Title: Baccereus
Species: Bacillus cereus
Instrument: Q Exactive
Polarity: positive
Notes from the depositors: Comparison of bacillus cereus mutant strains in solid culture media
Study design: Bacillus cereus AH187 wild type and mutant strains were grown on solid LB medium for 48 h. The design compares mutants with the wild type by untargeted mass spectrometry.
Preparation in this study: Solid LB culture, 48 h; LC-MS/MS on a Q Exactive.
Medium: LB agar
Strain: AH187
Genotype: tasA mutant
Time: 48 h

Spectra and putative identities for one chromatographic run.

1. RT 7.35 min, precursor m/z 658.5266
81.0701  220 (C6H9+)
83.0857  175 (C6H11+)
95.0856  349 (C7H11+)
97.1014  161 (C7H13+)
101.0235  155 (C4H5O3+)
109.1013  188 (C8H13+)
123.1169  136 (C9H15+)
175.0603  205 (C7H11O5+)
271.2270  196 (C16H31O3+)
299.2580  631 (C18H35O3+)
371.2434  175 (C20H35O6+)
399.2745  999 (C22H39O6+)
427.3061  173 (C24H43O6+)
523.4725  850 (C33H63O4+ loss of C4H9NO4)
Assignment: C37H72NO8+; most likely C37H68O8 as [M+NH4]+. No structure assigned. Confidence 1.00.

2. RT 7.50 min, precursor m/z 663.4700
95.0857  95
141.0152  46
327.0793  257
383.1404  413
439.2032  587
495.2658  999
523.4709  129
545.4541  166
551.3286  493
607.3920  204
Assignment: Unassigned.

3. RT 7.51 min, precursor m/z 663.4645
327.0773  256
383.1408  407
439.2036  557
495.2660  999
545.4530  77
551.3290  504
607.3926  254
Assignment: No annotation.

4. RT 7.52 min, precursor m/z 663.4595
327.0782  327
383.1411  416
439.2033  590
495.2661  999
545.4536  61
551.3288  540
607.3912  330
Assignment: Not annotated.

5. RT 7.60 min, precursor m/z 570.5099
81.0701  327 (C6H9+)
83.0859  260 (C6H11+)
85.1013  134 (C6H13+)
95.0857  321 (C7H11+)
97.1013  207 (C7H13+)
107.0859  55 (C8H11+)
109.1014  164 (C8H13+)
121.1013  124 (C9H13+)
123.1170  73 (C9H15+)
135.1171  65 (C10H15+)
285.2422  70 (C17H33O3+)
299.2579  999 (C18H35O3+)
311.2581  771 (C19H35O3+)
535.4733  476 (C34H63O4+ loss of H2O + NH3)
Assignment: DG 15:0_16:1, C34H64O5, [M+NH4]+; diacylglycerol by its class-specific fragments. Chain lengths come from the fragments; sn-positions and double-bond positions are open.

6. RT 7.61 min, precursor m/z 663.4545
327.0781  259
383.1410  398 (C22H24O4P+)
439.2036  539 (C26H32O4P+)
495.2661  999 (C30H40O4P+ loss of C12H24)
551.3289  541 (C34H48O4P+ loss of C8H16)
607.3915  286 (C38H56O4P+ loss of C4H8)
663.4542  51 (precursor)
Assignment: [M+H]+ of Tris(2,4-di-tert-butylphenyl)phosphate (C42H63O4P); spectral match. CC(C)(C)c1ccc(OP(=O)(Oc2ccc(C(C)(C)C)cc2C(C)(C)C)Oc2ccc(C(C)(C)C)cc2C(C)(C)C)c(C(C)(C)C)c1 Regioisomers cannot be ruled out by MS2.

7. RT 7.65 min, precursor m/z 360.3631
91.0543  471 (C7H7+)
119.0859  22 (C9H11+)
136.1124  54 (C9H14N+)
268.2998  248 (C18H38N+ loss of C7H8)
360.3629  999 (precursor)
Assignment: Composition C25H46N+; not identified further. Confidence 1.00.

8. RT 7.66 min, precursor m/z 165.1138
83.0606  730 (C4H7N2+ loss of C4H6N2)
107.0605  140 (C6H7N2+ loss of C2H6N2)
122.0711  36 (C6H8N3+ loss of C2H5N)
123.0919  69 (C7H11N2+ loss of CH2N2)
124.0761  37
124.0869  239 (C6H10N3+ loss of C2H3N)
147.0918  30
148.0869  624 (C8H10N3+ loss of NH3)
165.1137  999 (precursor)
Assignment: Composition C8H13N4+; not identified further. Confidence 1.00.

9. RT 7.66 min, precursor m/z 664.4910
81.0701  207 (C6H9+)
83.0857  143 (C6H11+)
85.1013  70 (C6H13+)
95.0857  218 (C7H11+)
97.1012  105 (C7H13+)
109.1014  140 (C8H13+)
111.1169  53 (C8H15+)
123.1167  64 (C9H15+)
268.2635  70 (C17H34NO+)
496.2682  71
523.4719  999 (C33H63O4+ loss of C2H8NO4P)
552.3258  49
Assignment: PE 30:0, C35H70NO8P, [M+H]+; phosphatidylethanolamine by its class-specific fragments. Sum composition; the individual chains are not resolved.

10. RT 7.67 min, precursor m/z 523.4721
81.0701  510 (C6H9+)
83.0857  285 (C6H11+)
85.1014  215 (C6H13+)
95.0856  788 (C7H11+)
97.1013  282 (C7H13+)
109.1013  441 (C8H13+)
111.1166  160 (C8H15+)
123.1171  187 (C9H15+)
137.1327  115 (C10H17+)
207.2115  36 (C15H27+)
523.4719  999 (precursor)
Assignment: Best ion formula, uncertain: C33H63O4+. Confidence 0.66. Co-elutes with 9, which gives this ion as a fragment: possibly formed in the source.

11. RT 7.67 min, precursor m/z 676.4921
81.0701  228 (C6H9+)
83.0856  94 (C6H11+)
85.1013  52 (C6H13+)
95.0856  225 (C7H11+)
97.1012  82 (C7H13+)
107.0858  41 (C8H11+)
109.1012  96 (C8H13+)
111.1168  61 (C8H15+)
121.1011  69 (C9H13+)
123.1166  56 (C9H15+)
137.1326  46 (C10H17+)
237.2220  40 (C16H29O+)
535.4721  999 (C34H63O4+ loss of C2H8NO4P)
Assignment: Level 3: PE 31:1 | C36H70NO8P | [M+H]+.

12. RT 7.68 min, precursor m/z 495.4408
81.0701  495 (C6H9+)
83.0857  331 (C6H11+)
85.1014  212 (C6H13+)
95.0856  698 (C7H11+)
97.1014  370 (C7H13+)
109.1013  415 (C8H13+)
111.1169  159 (C8H15+)
123.1170  343 (C9H15+)
137.1330  82 (C10H17+)
495.4415  999 (precursor)
Assignment: Best ion formula, uncertain: C31H59O4+. Confidence 0.80.

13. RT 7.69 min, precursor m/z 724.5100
81.0701  181 (C6H9+)
83.0857  116 (C6H11+)
85.1013  51 (C6H13+)
95.0856  215 (C7H11+)
97.1011  91 (C7H13+)
109.1012  116 (C8H13+)
111.1167  53 (C8H15+)
121.1012  59 (C9H13+)
123.1168  87 (C9H15+)
135.1170  50 (C10H15+)
137.1327  43 (C10H17+)
299.2581  60 (C18H35O3+)
535.4722  999 (C34H63O4+ loss of C3H12NO6P)
Assignment: phosphatidylglycerol (or its isomer BMP); PG 31:1; C37H71O10P; [M+NH4]+. Sum composition; the individual chains are not resolved.

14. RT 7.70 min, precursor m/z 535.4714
81.0701  647 (C6H9+)
83.0857  355 (C6H11+)
93.0701  145 (C7H9+)
95.0856  660 (C7H11+)
97.1014  302 (C7H13+)
107.0856  130 (C8H11+)
109.1012  289 (C8H13+)
111.1167  112 (C8H15+)
121.1012  173 (C9H13+)
123.1166  228 (C9H15+)
135.1168  192 (C10H15+)
195.9707  161
263.9585  131
535.4724  999 (precursor)
Assignment: Best ion formula, uncertain: C34H63O4+.

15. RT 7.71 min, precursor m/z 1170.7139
140.1070  158 (C8H14NO+)
154.1227  317 (C9H16NO+)
158.1177  298 (C8H16NO2+)
168.1020  184 (C9H14NO2+)
172.1332  999 (C9H18NO2+)
182.1176  277 (C10H16NO2+)
186.1125  461 (C9H16NO3+)
200.1281  507 (C10H18NO3+)
286.1648  215 (C14H24NO5+)
296.1854  287 (C16H26NO4+)
314.1958  641 (C16H28NO5+)
339.2281  170
357.2386  531
385.2334  174
Assignment: C57H100N7O18+; most likely C57H96N6O18 as [M+NH4]+. No structure assigned. Confidence 0.95.
Ranked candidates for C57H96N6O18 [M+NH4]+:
Cereulide, CC(C)CC1OC(=O)C(C(C)C)N=C(O)C(C(C)C)OC(=O)C(C)N=C(O)C(CC(C)C)OC(=O)C(C(C)C)N=C(O)C(C(C)C)OC(=O)C(C)N=C(O)C(CC(C)C)OC(=O)C(C(C)C)N=C(O)C(C(C)C)OC(=O)C(C)N=C1O 30%
something else 70%

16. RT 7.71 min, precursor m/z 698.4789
81.0701  233 (C6H9+)
83.0857  124 (C6H11+)
85.1013  119 (C6H13+)
95.0856  282 (C7H11+)
97.1014  154 (C7H13+)
109.1013  164 (C8H13+)
120.9661  613
123.1169  99 (C9H15+)
164.0085  769
509.4564  999 (C32H61O4+ loss of C6H8NO4P)
535.4741  178 (C34H63O4+ loss of C4H6NO4P)
557.4548  316 (C36H61O4+ loss of C2H8NO4P)
655.4263  135
698.4775  135 (precursor)
Assignment: Level 3: PE 33:4 | C38H68NO8P | [M+H]+.

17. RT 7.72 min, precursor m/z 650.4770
81.0701  119 (C6H9+)
83.0857  70 (C6H11+)
85.1015  71 (C6H13+)
95.0858  184 (C7H11+)
97.1014  86 (C7H13+)
109.1013  145 (C8H13+)
123.1169  70 (C9H15+)
509.4561  999 (C32H61O4+ loss of C2H8NO4P)
Assignment: Level 3: PE 29:0 | C34H68NO8P | [M+H]+. Sum composition; the individual chains are not resolved.
